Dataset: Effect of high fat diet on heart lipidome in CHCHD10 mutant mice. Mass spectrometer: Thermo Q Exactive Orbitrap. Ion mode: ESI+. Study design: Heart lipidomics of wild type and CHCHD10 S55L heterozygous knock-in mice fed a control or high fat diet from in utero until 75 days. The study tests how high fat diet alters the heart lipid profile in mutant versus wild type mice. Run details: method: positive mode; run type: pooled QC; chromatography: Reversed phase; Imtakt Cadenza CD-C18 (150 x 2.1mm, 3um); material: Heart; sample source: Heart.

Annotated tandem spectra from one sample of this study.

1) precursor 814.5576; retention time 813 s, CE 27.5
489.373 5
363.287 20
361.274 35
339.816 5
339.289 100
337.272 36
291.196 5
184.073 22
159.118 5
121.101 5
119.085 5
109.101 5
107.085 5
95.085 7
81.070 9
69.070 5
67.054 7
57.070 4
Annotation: Ion formula C44H81NO10P+; adduct and structure open. Likely class: Glycerophospholipids.
Assigned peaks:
361.274 C23H37O3+
339.289 C21H39O3+
337.272 C21H37O3+
121.101 C9H13+
119.085 C9H11+
109.101 C8H13+
107.085 C8H11+
95.085 C7H11+
81.070 C6H9+
69.070 C5H9+
67.054 C5H7+
57.070 C4H9+

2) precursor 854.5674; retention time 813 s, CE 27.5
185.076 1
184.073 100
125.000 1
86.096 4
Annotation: [M+H]+ of PC 42:10, C50H80NO8P.
Assigned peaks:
86.096 C5H12N+

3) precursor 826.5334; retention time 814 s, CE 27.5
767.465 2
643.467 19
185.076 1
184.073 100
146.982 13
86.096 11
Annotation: Ion formula C46H78NNaO8P+; adduct and structure open. Likely class: Glycerophospholipids. Another ion of the same compound would help confirm this.
Assigned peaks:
146.982 C2H5NaO4P+
86.096 C5H12N+

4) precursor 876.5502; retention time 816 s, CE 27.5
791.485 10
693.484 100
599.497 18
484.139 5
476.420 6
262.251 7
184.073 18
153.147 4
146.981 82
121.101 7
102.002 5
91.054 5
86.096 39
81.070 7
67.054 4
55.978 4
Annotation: Ion C50H80NNaO8P+, likely [M+Na]+ of C50H80NO8P; structure open. Likely class: Glycerophospholipids.
Assigned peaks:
262.251 C16H33NNa+
146.981 C2H5NaO4P+
121.101 C9H13+
91.054 C7H7+
86.096 C5H12N+
81.070 C6H9+

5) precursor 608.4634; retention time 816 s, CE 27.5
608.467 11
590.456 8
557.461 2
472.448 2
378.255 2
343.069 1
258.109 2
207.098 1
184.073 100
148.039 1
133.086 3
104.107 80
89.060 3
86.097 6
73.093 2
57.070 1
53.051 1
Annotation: Lipid: LPC 24:0 (C32H66NO7P, [M+H]+).
Assigned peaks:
608.467 precursor
104.107 C5H14NO+
86.097 C5H12N+

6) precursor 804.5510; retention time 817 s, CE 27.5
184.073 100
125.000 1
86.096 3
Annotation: [M+H]+ of PC 38:7, C46H78NO8P.

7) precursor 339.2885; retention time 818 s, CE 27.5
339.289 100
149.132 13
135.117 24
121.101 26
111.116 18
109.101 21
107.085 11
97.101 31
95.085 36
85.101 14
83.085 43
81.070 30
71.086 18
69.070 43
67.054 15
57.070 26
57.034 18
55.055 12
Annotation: Ion formula C21H39O3+; adduct and structure open. Likely class: Glycerolipids.
Assigned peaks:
339.289 precursor
149.132 C11H17+
135.117 C10H15+
121.101 C9H13+
111.116 C8H15+
109.101 C8H13+
107.085 C8H11+
97.101 C7H13+
95.085 C7H11+
85.101 C6H13+
83.085 C6H11+
81.070 C6H9+
71.086 C5H11+
69.070 C5H9+
67.054 C5H7+
57.070 C4H9+
57.034 C3H5O+
55.055 C4H7+

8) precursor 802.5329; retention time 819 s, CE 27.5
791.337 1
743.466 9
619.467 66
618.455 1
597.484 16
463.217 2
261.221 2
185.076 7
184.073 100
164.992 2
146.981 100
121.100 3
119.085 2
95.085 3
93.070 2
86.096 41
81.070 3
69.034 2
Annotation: Ion formula C44H78NNaO8P+; adduct and structure open. Likely class: Glycerophospholipids.
Assigned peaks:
146.981 C2H5NaO4P+
86.096 C5H12N+

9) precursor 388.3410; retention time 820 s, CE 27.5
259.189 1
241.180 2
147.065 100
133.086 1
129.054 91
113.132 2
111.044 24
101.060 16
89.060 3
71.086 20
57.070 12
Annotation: Ion formula C22H46NO4+; adduct and structure open. Likely class: Fatty Acyls.
Assigned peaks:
147.065 C6H11O4+
129.054 C6H9O3+
111.044 C6H7O2+
101.060 C5H9O2+
71.086 C5H11+
57.070 C4H9+

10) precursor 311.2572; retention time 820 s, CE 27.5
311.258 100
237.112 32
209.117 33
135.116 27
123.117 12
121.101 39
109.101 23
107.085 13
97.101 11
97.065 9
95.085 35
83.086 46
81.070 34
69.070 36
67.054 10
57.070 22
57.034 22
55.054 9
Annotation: Ion formula C19H35O3+; adduct and structure open. Likely class: Glycerolipids.
Assigned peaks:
311.258 precursor
135.116 C10H15+
123.117 C9H15+
121.101 C9H13+
109.101 C8H13+
107.085 C8H11+
97.101 C7H13+
97.065 C6H9O+
95.085 C7H11+
83.086 C6H11+
81.070 C6H9+
69.070 C5H9+
67.054 C5H7+
57.070 C4H9+
57.034 C3H5O+
55.054 C4H7+

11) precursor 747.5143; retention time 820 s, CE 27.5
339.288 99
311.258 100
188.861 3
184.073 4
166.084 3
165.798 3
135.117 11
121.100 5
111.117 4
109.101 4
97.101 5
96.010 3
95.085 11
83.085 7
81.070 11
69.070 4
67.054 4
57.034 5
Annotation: Ion C40H76O10P+, likely [M+H]+ of C40H75O10P; structure open. Likely class: Glycerophospholipids.
Assigned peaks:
339.288 C21H39O3+
311.258 C19H35O3+
135.117 C10H15+
121.100 C9H13+
111.117 C8H15+
109.101 C8H13+
97.101 C7H13+
95.085 C7H11+
83.085 C6H11+
81.070 C6H9+
69.070 C5H9+
67.054 C5H7+
57.034 C3H5O+

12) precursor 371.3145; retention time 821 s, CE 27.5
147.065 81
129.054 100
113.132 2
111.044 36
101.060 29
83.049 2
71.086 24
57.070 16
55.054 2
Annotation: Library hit: Di(2-ethylhexyl) adipate; C22H42O4; [M+H]+; C(CC)(CCCC)COC(=O)CCCCC(=O)OCC(CC)CCCC. Class: Lipids and lipid-like molecules / Fatty Acyls.
Assigned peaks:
147.065 C6H11O4+
129.054 C6H9O3+
111.044 C6H7O2+
101.060 C5H9O2+
71.086 C5H11+
57.070 C4H9+
55.054 C4H7+

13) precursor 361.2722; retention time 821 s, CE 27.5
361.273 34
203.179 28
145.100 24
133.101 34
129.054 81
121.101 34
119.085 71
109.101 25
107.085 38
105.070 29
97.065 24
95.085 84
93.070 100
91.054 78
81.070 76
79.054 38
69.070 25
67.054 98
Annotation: Ion formula C23H37O3+; adduct and structure open.
Assigned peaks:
361.273 precursor
203.179 C15H23+
145.100 C11H13+
133.101 C10H13+
129.054 C6H9O3+
121.101 C9H13+
119.085 C9H11+
109.101 C8H13+
107.085 C8H11+
105.070 C8H9+
97.065 C6H9O+
95.085 C7H11+
93.070 C7H9+
91.054 C7H7+
81.070 C6H9+
79.054 C6H7+
69.070 C5H9+
67.054 C5H7+

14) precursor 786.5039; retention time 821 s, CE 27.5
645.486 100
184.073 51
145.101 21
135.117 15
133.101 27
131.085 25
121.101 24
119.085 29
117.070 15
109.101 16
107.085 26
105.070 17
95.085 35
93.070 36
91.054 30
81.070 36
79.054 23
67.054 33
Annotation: Ion formula C45H73NO8P+; adduct and structure open. Likely class: Glycerophospholipids.
Assigned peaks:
645.486 C43H65O4+
145.101 C11H13+
135.117 C10H15+
133.101 C10H13+
131.085 C10H11+
121.101 C9H13+
119.085 C9H11+
117.070 C9H9+
109.101 C8H13+
107.085 C8H11+
105.070 C8H9+
95.085 C7H11+
93.070 C7H9+
91.054 C7H7+
81.070 C6H9+
79.054 C6H7+
67.054 C5H7+

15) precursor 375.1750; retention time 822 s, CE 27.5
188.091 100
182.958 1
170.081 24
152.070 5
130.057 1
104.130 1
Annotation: Ion formula C16H27N2O8+; adduct and structure open.
Assigned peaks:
188.091 C8H14NO4+
170.081 C8H12NO3+
152.070 C8H10NO2+

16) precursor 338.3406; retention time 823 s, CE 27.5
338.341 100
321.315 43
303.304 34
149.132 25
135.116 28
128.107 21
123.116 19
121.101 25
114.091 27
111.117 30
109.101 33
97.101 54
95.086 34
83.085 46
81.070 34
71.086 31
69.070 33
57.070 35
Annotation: FA 22:1 amide, C22H43NO, [M+H]+ (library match). Class: fatty acid amide.
Assigned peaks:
338.341 precursor
321.315 C22H41O+ loss of NH3
303.304 C22H39+ loss of H2O + NH3
149.132 C11H17+
135.116 C10H15+
128.107 C7H14NO+
123.116 C9H15+
121.101 C9H13+
114.091 C6H12NO+
111.117 C8H15+
109.101 C8H13+
97.101 C7H13+
95.086 C7H11+
83.085 C6H11+
81.070 C6H9+
71.086 C5H11+
69.070 C5H9+
57.070 C4H9+

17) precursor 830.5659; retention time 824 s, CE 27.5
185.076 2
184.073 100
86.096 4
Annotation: Ion formula C48H81NO8P+; adduct and structure open. Likely class: Glycerophospholipids.

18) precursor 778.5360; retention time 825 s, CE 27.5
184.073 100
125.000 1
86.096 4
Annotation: Ion C44H77NO8P+, likely [M+H]+ of C44H76NO8P; structure open. Likely class: Glycerophospholipids.

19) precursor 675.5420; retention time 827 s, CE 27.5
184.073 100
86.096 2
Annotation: Ion C37H76N2O6P+, likely [M+H]+ of C37H75N2O6P; structure open.

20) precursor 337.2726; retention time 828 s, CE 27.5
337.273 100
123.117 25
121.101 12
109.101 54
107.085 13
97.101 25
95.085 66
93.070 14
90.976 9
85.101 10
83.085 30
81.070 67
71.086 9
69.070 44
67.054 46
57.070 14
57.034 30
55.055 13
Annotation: Ion formula C21H37O3+; adduct and structure open.
Assigned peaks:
337.273 precursor
123.117 C9H15+
121.101 C9H13+
109.101 C8H13+
107.085 C8H11+
97.101 C7H13+
95.085 C7H11+
93.070 C7H9+
85.101 C6H13+
83.085 C6H11+
81.070 C6H9+
71.086 C5H11+
69.070 C5H9+
67.054 C5H7+
57.070 C4H9+
57.034 C3H5O+
55.055 C4H7+
